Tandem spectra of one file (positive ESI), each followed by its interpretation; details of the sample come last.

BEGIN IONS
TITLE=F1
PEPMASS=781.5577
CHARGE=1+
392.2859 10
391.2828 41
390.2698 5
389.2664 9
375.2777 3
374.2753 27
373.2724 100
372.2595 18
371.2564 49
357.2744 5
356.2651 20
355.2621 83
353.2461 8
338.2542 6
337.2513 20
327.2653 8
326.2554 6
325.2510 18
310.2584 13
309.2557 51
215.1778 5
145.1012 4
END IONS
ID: Composition C48H77O8+; not identified further. (p = 0.95). Observed at 451 s.
Peak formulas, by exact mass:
325.2510 C23H33O+
337.2513 C24H33O+
353.2461 C24H33O2+
355.2621 C24H35O2+
371.2564 C24H35O3+
373.2724 C24H37O3+
389.2664 C24H37O4+
391.2828 C24H39O4+

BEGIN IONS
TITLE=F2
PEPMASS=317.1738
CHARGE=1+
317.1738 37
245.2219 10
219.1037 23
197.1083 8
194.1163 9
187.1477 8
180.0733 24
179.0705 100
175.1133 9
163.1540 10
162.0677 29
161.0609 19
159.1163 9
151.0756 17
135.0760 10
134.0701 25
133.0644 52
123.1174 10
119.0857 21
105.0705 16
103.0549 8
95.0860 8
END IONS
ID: Composition C19H25O4+; not identified further. (p = 0.99). Observed at 443 s.
Peak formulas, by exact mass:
95.0860 C7H11+
103.0549 C8H7+
105.0705 C8H9+
119.0857 C9H11+
123.1174 C9H15+
133.0644 C9H9O+
151.0756 C9H11O2+
159.1163 C12H15+
162.0677 C10H10O2+•
179.0705 C10H11O3+
187.1477 C14H19+
317.1738 C19H25O4+ (precursor)

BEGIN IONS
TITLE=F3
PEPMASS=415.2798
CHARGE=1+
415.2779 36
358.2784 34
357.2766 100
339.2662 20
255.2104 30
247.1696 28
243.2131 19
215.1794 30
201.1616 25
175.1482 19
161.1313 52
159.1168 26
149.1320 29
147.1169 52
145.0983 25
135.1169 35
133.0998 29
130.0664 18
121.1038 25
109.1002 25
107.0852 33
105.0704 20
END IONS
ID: Composition C24H40NaO4+; not identified further. (p = 1.00). Observed at 442 s.
Peak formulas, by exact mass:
105.0704 C8H9+
107.0852 C8H11+
109.1002 C8H13+
135.1169 C10H15+
147.1169 C11H15+
149.1320 C11H17+
159.1168 C12H15+
175.1482 C13H19+
215.1794 C16H23+
247.1696 C16H23O2+
255.2104 C19H27+
415.2779 C24H40NaO4+ (precursor)

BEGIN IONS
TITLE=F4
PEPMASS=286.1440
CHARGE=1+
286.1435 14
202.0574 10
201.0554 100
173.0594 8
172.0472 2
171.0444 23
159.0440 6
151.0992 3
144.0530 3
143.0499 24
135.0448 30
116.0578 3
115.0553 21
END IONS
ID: [M+H]+ of Piperine (C17H19NO3); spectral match. c1cc2c(cc1C=CC=CC(=O)N1CCCCC1)OCO2. Observed at 430 s.
Peak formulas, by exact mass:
135.0448 C8H7O2+
143.0499 C10H7O+
159.0440 C10H7O2+
171.0444 C11H7O2+
173.0594 C11H9O2+ from *C=CC=Cc1ccc2c(c1)OCO2
201.0554 C12H9O3+ from *C(=O)C=CC=Cc1ccc2c(c1)OCO2
286.1435 C17H20NO3+ (precursor)

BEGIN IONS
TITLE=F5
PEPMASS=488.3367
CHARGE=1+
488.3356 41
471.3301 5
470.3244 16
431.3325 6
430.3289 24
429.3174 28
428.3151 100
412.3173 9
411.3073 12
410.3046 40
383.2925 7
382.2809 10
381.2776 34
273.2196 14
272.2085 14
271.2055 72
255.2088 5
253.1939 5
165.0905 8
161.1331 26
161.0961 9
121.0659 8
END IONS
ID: Ion C29H46NO5+, likely [M+H]+ of C29H45NO5; structure open. (p = 0.97). Observed at 379 s.
Peak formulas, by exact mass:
161.0961 C11H13O+
161.1331 C12H17+
165.0905 C10H13O2+
253.1939 C19H25+
271.2055 C19H27O+
273.2196 C19H29O+
381.2776 C26H37O2+
383.2925 C26H39O2+
410.3046 C27H40NO2+
428.3151 C27H42NO3+
430.3289 C27H44NO3+
470.3244 C29H44NO4+
488.3356 C29H46NO5+ (precursor)

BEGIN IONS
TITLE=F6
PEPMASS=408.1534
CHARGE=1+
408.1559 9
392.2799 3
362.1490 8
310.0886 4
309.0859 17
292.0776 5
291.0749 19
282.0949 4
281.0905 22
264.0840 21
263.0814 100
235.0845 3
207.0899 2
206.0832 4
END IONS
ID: Ion C22H22N3O5+, likely [M+H]+ of C22H21N3O5; structure open. (p = 0.92). Observed at 398 s.
Possible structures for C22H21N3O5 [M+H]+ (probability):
CC(C)C(NC(=O)c1cc2c([nH]c3ccccc32)c(-c2ccc(CO)o2)n1)C(=O)O (in silico): 0.23
something else: 0.77
Peak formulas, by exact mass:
263.0814 C16H11N2O2+
281.0905 C16H13N2O3+
291.0749 C17H11N2O3+
309.0859 C17H13N2O4+
362.1490 C21H20N3O3+
408.1559 C22H22N3O5+ (precursor)

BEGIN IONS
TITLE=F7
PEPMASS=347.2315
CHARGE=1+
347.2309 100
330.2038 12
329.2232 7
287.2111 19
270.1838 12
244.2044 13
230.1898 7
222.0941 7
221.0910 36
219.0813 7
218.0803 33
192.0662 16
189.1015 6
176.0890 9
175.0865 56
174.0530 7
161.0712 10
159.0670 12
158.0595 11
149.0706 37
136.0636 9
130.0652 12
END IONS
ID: Ion C20H31N2O3+, likely [M+H]+ of C20H30N2O3; structure open. (p = 0.89). Observed at 411 s.
Peak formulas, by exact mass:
130.0652 C9H8N+
136.0636 C7H8N2O+•
149.0706 C8H9N2O+
158.0595 C10H8NO+
159.0670 C10H9NO+•
161.0712 C9H9N2O+
175.0865 C10H11N2O+
189.1015 C11H13N2O+
192.0662 C10H10NO3+
218.0803 C12H12NO3+
221.0910 C11H13N2O3+
230.1898 C16H24N+
244.2044 C17H26N+
270.1838 C18H24NO+
287.2111 C18H27N2O+
329.2232 C20H29N2O2+
347.2309 C20H31N2O3+ (precursor)

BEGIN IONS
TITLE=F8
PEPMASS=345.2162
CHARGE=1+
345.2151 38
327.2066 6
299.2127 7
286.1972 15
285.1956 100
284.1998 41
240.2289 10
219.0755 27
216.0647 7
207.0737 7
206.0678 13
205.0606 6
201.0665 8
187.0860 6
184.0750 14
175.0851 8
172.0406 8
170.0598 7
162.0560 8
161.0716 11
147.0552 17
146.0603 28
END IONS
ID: Ion C20H29N2O3+, likely [M+H]+ of C20H28N2O3; structure open. (p = 0.84). Observed at 419 s.
Peak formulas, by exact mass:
146.0603 C9H8NO+
147.0552 C8H7N2O+
161.0716 C9H9N2O+
170.0598 C11H8NO+
184.0750 C12H10NO+
187.0860 C11H11N2O+
201.0665 C11H9N2O2+
205.0606 C10H9N2O3+
206.0678 C10H10N2O3+•
216.0647 C12H10NO3+
219.0755 C11H11N2O3+
284.1998 C19H26NO+
285.1956 C18H25N2O+
299.2127 C19H27N2O+
327.2066 C20H27N2O2+
345.2151 C20H29N2O3+ (precursor)

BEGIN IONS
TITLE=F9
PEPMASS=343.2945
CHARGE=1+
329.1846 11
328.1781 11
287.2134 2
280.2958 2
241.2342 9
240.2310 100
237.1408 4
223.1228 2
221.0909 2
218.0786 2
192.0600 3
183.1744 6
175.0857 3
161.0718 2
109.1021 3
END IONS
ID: Composition C19H39N2O3+; not identified further. Class: Carboxylic acids and derivatives. (p = 1.00). Observed at 413 s.
Peak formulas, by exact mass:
183.1744 C12H23O+
240.2310 C15H30NO+

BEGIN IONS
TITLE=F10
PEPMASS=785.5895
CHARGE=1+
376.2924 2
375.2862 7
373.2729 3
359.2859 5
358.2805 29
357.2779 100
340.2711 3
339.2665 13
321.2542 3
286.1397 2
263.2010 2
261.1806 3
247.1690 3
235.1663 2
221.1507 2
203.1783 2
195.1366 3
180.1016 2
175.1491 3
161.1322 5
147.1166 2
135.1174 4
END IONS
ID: Composition C48H81O8+; not identified further. (p = 1.00). Observed at 441 s.
Possible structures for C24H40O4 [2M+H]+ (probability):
Deoxycholic acid, CC(CCC(=O)O)C1CCC2C3CCC4CC(O)CCC4(C)C3CC(O)C12C: 0.30
ChenoDeoxyCholic acid, CC(CCC(=O)O)C1CCC2C3C(O)CC4CC(O)CCC4(C)C3CCC12C: 0.13
Hyodeoxycholic acid, CC(CCC(=O)O)C1CCC2C3CC(O)C4CC(O)CCC4(C)C3CCC12C: 0.05
CC(CCC(=O)O)C1CCC2C3CCC4CC(O)CCC4(C)C3C(O)CC12C: 0.04
1beta,3alpha-Dihydroxy-5beta-cholan-24-oic Acid, CC(CCC(=O)O)C1CCC2C3CCC4CC(O)CC(O)C4(C)C3CCC12C: 0.03
something else: 0.45
Peak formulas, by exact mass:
135.1174 C10H15+
161.1322 C12H17+
339.2665 C24H35O+
357.2779 C24H37O2+

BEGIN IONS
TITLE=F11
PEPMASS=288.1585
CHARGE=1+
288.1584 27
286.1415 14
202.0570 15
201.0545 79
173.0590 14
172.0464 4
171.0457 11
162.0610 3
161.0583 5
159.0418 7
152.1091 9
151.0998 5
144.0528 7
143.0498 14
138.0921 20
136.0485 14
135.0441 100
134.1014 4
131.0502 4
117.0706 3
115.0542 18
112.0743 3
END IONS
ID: Ion C17H22NO3+, likely [M+H]+ of C17H21NO3; structure open. (p = 0.97). Observed at 428 s.
Peak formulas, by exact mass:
115.0542 C9H7+
135.0441 C8H7O2+
138.0921 C8H12NO+
143.0498 C10H7O+
173.0590 C11H9O2+
201.0545 C12H9O3+
288.1584 C17H22NO3+ (precursor)

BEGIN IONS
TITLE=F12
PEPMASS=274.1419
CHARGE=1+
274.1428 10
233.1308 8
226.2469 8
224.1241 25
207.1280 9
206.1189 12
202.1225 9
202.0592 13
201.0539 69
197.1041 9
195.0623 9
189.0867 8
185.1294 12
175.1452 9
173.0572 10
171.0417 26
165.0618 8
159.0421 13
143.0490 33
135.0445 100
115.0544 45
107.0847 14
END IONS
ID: Composition C16H20NO3+; not identified further. (p = 0.99). Observed at 456 s.
Peak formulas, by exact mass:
107.0847 C8H11+
115.0544 C9H7+
135.0445 C8H7O2+
143.0490 C10H7O+
201.0539 C12H9O3+
202.1225 C13H16NO+
274.1428 C16H20NO3+ (precursor)

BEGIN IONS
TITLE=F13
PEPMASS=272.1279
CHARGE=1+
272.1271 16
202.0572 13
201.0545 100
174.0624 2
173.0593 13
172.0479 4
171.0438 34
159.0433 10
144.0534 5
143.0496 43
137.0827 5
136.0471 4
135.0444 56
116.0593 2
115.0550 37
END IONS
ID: Piperyline, C16H17NO3, [M+H]+, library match (level 2). SMILES O=C(C=CC=Cc1ccc2c(c1)OCO2)N1CCCC1 A positional isomer or stereoisomer could give the same spectrum. Observed at 392 s.
Peak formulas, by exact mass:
115.0550 C9H7+
135.0444 C8H7O2+
143.0496 C10H7O+
159.0433 C10H7O2+
171.0438 C11H7O2+
173.0593 C11H9O2+ from *C=CC=Cc1ccc2c(c1)OCO2
201.0545 C12H9O3+ from *C(=O)C=CC=Cc1ccc2c(c1)OCO2
272.1271 C16H18NO3+ (precursor)

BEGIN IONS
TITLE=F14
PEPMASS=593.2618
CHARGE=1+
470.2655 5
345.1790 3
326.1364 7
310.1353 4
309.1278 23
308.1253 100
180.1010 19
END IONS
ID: Composition C34H38N2NaO6+; not identified further. (p = 0.96). Observed at 432 s.
Peak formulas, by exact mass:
180.1010 C10H14NO2+
308.1253 C17H19NNaO3+
326.1364 C17H21NNaO4+

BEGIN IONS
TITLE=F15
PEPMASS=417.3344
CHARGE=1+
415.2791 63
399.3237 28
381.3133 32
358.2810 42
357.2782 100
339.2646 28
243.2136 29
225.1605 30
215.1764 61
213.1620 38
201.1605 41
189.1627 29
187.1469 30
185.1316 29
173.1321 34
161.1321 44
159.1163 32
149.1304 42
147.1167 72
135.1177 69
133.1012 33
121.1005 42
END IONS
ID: Composition C27H45O3+; not identified further. (p = 1.00). Observed at 443 s.
Possible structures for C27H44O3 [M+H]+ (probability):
Calcitriol, C=C1C(=CC=C2CCCC3(C)C2CCC3C(C)CCCC(C)(C)O)CC(O)CC1O: 0.30
Secalciferol, C=C1CCC(O)CC1=CC=C1CCCC2(C)C1CCC2C(C)CCC(O)C(C)(C)O: 0.12
20S,23-dihydroxycholecalciferol, C=C1CCC(O)CC1=CC=C1CCCC2(C)C1CCC2C(C)(O)CC(O)CC(C)C: 0.07
Tacalcitol, C=C1C(=CC=C2CCCC3(C)C2CCC3C(C)CCC(O)C(C)C)CC(O)CC1O: 0.05
something else: 0.46
Peak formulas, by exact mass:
121.1005 C9H13+
133.1012 C10H13+
135.1177 C10H15+
147.1167 C11H15+
159.1163 C12H15+
161.1321 C12H17+
173.1321 C13H17+
185.1316 C14H17+
189.1627 C14H21+
357.2782 C24H37O2+
381.3133 C27H41O+
399.3237 C27H43O2+

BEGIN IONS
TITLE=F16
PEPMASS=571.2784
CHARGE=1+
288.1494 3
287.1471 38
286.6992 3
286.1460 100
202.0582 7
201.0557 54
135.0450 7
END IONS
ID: Composition C34H39N2O6+; not identified further. (p = 1.00). Observed at 433 s.
Peak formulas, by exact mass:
135.0450 C8H7O2+
201.0557 C12H9O3+
286.1460 C20H18N2+•

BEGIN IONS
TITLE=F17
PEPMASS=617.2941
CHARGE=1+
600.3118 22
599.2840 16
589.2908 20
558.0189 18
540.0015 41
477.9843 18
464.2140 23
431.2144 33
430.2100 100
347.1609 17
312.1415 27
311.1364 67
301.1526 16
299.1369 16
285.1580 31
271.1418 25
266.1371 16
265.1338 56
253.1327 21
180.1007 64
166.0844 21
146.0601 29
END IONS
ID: Ion C34H41N4O7+, likely [M+H]+ of C34H40N4O7; structure open. (p = 0.90). Observed at 397 s.
Possible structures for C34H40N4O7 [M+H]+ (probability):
C=CC1=C(C)C(Cc2[nH]c(C3c4[nH]c(Cc5[nH]c(C=O)c(C)c5CC)c(C)c4C(O)C3C(=O)O)c(CCC(=O)O)c2C)NC1=O (in silico): 0.11
something else: 0.89
Peak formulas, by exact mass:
146.0601 C9H8NO+
180.1007 C8H12N4O+•
253.1327 C16H17N2O+
265.1338 C17H17N2O+
271.1418 C13H21NO5+•
285.1580 C17H21N2O2+
299.1369 C14H21NO6+•
301.1526 C14H23NO6+•
347.1609 C18H23N2O5+
599.2840 C34H39N4O6+

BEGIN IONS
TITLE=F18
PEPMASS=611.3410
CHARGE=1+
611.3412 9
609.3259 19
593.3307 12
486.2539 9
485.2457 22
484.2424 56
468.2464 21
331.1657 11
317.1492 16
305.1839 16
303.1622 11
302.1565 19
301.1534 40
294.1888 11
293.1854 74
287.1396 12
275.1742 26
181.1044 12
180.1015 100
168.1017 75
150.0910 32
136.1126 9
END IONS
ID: Ion C33H47N4O7+, likely [M+H]+ of C33H46N4O7; structure open. (p = 0.92). Observed at 382 s.
Peak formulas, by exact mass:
136.1126 C9H14N+
150.0910 C9H12NO+
168.1017 C9H14NO2+
180.1015 C10H14NO2+
275.1742 C16H23N2O2+
287.1396 C16H19N2O3+
293.1854 C16H25N2O3+
301.1534 C17H21N2O3+
303.1622 C21H21NO+•
317.1492 C17H21N2O4+
331.1657 C18H23N2O4+
468.2464 C26H34N3O5+
484.2424 C26H34N3O6+
593.3307 C33H45N4O6+
611.3412 C33H47N4O7+ (precursor)

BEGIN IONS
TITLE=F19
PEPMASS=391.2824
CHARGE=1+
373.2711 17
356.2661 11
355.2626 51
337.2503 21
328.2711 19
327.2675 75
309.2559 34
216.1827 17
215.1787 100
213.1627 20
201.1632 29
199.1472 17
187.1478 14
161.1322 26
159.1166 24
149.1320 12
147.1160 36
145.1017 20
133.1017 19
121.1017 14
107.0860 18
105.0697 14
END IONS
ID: Neutral formula C24H38O4 ([M+H]+); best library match 12-Ketolithocholic acid, SMILES CC(CCC(=O)O)C1CCC2C3CCC4CC(O)CCC4(C)C3CC(=O)C12C. No standard was run, so an isomer is possible. Observed at 417 s.
Peak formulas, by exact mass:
105.0697 C8H9+
107.0860 C8H11+
121.1017 C9H13+
133.1017 C10H13+
145.1017 C11H13+
147.1160 C11H15+
149.1320 C11H17+
159.1166 C12H15+
161.1322 C12H17+
187.1478 C14H19+
199.1472 C15H19+
201.1632 C15H21+
213.1627 C16H21+
215.1787 C16H23+
309.2559 C23H33+
327.2675 C23H35O+
355.2626 C24H35O2+

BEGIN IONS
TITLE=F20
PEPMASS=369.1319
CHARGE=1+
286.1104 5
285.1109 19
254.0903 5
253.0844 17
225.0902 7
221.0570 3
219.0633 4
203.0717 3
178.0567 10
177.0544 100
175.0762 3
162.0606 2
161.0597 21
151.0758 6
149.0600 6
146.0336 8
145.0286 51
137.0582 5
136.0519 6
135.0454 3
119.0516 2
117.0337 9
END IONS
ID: Neutral formula C21H20O6 ([M+H]+); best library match curcumin, SMILES COc1cc(C=CC(=O)CC(=O)C=Cc2ccc(O)c(OC)c2)ccc1O. The spectrum does not separate it from COc1cc(C=CC(=O)C=C(O)C=Cc2ccc(O)c(OC)c2)ccc1O. Observed at 445 s.
Peak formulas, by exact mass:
117.0337 C8H5O+
145.0286 C9H5O2+
149.0600 C9H9O2+
151.0758 C9H11O2+
161.0597 C10H9O2+
175.0762 C11H11O2+
177.0544 C10H9O3+
225.0902 C15H13O2+
253.0844 C16H13O3+
285.1109 C17H17O4+

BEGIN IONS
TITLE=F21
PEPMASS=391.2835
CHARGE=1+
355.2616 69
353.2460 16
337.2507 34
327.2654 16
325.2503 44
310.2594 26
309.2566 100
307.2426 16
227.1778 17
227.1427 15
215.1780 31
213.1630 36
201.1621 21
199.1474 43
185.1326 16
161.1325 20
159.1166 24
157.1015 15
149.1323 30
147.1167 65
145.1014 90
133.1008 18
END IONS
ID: C24H38O4, [M+H]+: 12-Ketolithocholic acid or an isomer (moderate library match). CC(CCC(=O)O)C1CCC2C3CCC4CC(O)CCC4(C)C3CC(=O)C12C. Observed at 453 s.
Peak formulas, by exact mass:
133.1008 C10H13+
145.1014 C11H13+
147.1167 C11H15+
149.1323 C11H17+
157.1015 C12H13+
159.1166 C12H15+
161.1325 C12H17+
185.1326 C14H17+
199.1474 C15H19+
213.1630 C16H21+
309.2566 C23H33+
337.2507 C24H33O+
355.2616 C24H35O2+

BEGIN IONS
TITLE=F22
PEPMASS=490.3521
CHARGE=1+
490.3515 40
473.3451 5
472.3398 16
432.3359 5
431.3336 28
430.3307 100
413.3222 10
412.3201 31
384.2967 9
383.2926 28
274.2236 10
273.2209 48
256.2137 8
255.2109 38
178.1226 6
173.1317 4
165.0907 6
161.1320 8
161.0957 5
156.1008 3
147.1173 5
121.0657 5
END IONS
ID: Ion C29H48NO5+, likely [M+H]+ of C29H47NO5; structure open. (p = 0.94). Observed at 396 s.
Possible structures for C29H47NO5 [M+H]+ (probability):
CC(=O)OC1CC(CO)CNC12OC1CC3C4CCC5CC(O)CCC5(C)C4CCC3(C)C1C2C (in silico): 0.15
CC(=O)OC1CCC2(C)C(CCC3C2CCC2(C)C3CC3OC4(NCC(CO)CC4O)C(C)C32)C1 (in silico): 0.03
something else: 0.82
Peak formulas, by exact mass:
121.0657 C8H9O+
147.1173 C11H15+
161.0957 C11H13O+
161.1320 C12H17+
165.0907 C10H13O2+
173.1317 C13H17+
178.1226 C11H16NO+
255.2109 C19H27+
273.2209 C19H29O+
383.2926 C26H39O2+
412.3201 C27H42NO2+
430.3307 C27H44NO3+
472.3398 C29H46NO4+
490.3515 C29H48NO5+ (precursor)

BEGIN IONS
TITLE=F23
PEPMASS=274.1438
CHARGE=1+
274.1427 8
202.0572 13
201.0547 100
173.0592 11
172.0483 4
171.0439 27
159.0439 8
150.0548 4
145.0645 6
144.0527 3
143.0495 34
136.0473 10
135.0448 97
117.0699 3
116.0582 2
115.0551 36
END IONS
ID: C16H19NO3, seen as [M+H]+. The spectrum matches Piperlonguminine, CC(C)CNC(=O)C=CC=Cc1ccc2c(c1)OCO2 (MSI level 2). Stereochemistry is not determined. Observed at 420 s.
Peak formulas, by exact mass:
115.0551 C9H7+
117.0699 C9H9+
135.0448 C8H7O2+
143.0495 C10H7O+
145.0645 C10H9O+
150.0548 C8H8NO2+
159.0439 C10H7O2+
171.0439 C11H7O2+
173.0592 C11H9O2+ from *C=CC=Cc1ccc2c(c1)OCO2
201.0547 C12H9O3+ from *C(=O)C=CC=Cc1ccc2c(c1)OCO2
274.1427 C16H20NO3+ (precursor)

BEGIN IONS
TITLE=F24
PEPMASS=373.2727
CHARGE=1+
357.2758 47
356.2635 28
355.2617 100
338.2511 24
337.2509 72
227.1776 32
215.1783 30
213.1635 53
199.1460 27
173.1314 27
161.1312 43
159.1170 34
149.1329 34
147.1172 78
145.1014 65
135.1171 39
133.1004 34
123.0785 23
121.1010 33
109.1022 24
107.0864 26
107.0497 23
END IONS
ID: Composition C24H37O3+; not identified further. Class: Steroids and steroid derivatives. (p = 1.00). Observed at 454 s.
Peak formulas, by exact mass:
107.0497 C7H7O+
107.0864 C8H11+
121.1010 C9H13+
133.1004 C10H13+
135.1171 C10H15+
145.1014 C11H13+
147.1172 C11H15+
149.1329 C11H17+
159.1170 C12H15+
173.1314 C13H17+
213.1635 C16H21+
215.1783 C16H23+
337.2509 C24H33O+
355.2617 C24H35O2+

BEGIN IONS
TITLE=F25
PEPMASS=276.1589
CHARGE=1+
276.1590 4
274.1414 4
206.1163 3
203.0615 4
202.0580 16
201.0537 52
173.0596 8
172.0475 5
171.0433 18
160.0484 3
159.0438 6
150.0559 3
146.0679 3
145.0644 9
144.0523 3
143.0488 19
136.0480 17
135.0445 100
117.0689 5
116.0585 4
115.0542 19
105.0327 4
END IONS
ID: Composition C16H22NO3+; not identified further. (p = 1.00). Observed at 419 s.
Peak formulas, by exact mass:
115.0542 C9H7+
117.0689 C9H9+
135.0445 C8H7O2+
143.0488 C10H7O+
145.0644 C10H9O+
159.0438 C10H7O2+
173.0596 C11H9O2+
276.1590 C16H22NO3+ (precursor)

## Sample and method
Species: Homo sapiens
Mass spectrometer: maXis
Preparation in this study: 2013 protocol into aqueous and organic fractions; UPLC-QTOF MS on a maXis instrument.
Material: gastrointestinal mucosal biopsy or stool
Method: aqueous extract, maXis
Study: Human dataset
